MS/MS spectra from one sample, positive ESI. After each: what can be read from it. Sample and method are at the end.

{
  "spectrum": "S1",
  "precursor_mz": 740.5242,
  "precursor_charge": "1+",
  "ions": [[599.503,100,"C39H67O4+ loss of C2H8NO4P"],[682.478,48],[600.506,48],[558.486,40],[603.534,25,"C39H71O4+ loss of C2H4NO4P"],[164.009,22],[683.484,13],[263.238,11,"C18H31O+"],[559.491,11],[601.519,10,"C39H69O4+ loss of C2H6NO4P"],[740.517,9,"C41H75NO8P+ precursor"],[737.500,8],[184.073,7],[120.968,7],[604.541,7],[597.480,6],[697.479,6,"C39H70O8P+ loss of C2H5N"],[337.274,6,"C21H37O3+"],[95.086,5,"C7H11+"],[109.102,5,"C8H13+"],[577.517,5],[135.116,5],[736.809,5],[306.284,5],[738.505,5],[698.484,4],[737.148,4],[578.532,4]]
}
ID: Ion formula C41H75NO8P+; adduct and structure open. Likely class: Glycerophospholipids. Confidence 0.96. RT 601 s.

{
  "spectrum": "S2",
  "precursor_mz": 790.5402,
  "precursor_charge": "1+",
  "ions": [[649.520,100,"C43H69O4+ loss of C2H8NO4P"],[650.522,57],[184.074,26,"C5H15NO4P+"],[651.532,15],[164.007,10],[788.523,10],[646.488,9],[787.506,8],[385.274,8],[339.288,7],[790.537,6,"C45H77NO8P+ precursor"],[121.101,6,"C9H13+"],[729.486,5,"C43H70O7P+ loss of C2H7NO"],[265.250,5],[744.469,5],[95.086,5,"C7H11+"],[645.479,5],[624.510,4],[354.279,4],[185.078,4],[647.505,4],[81.069,4],[135.115,4],[133.098,4],[161.133,4],[653.549,4],[83.086,3],[625.511,3]]
}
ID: Ion formula C45H77NO8P+; adduct and structure open. Likely class: Glycerophospholipids. Confidence 1.00. RT 632 s.

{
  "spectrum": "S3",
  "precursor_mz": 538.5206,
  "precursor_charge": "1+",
  "ions": [[264.270,100,"C18H34N+"],[265.273,23],[282.280,17,"C18H36NO+"],[252.269,13,"C17H34N+"],[536.337,10],[129.988,6],[520.512,5,"C34H66NO2+ loss of H2O"],[283.287,4],[197.977,3],[536.609,3],[265.965,3],[253.272,3],[256.265,2],[158.964,2],[226.953,2]]
}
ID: Head-group and chain ions give ceramide: Cer 18:1;O2/16:0, C34H67NO3, [M+H]+. Double-bond positions are not determined. RT 651 s.

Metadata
Organism or sample type: Mus musculus
Mass spectrometer: impact
Preparation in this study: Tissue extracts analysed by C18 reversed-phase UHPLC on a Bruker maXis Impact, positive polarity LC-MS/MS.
Method: C18 RP-UHPLC positive maXis Impact
Material: vagina
Keywords: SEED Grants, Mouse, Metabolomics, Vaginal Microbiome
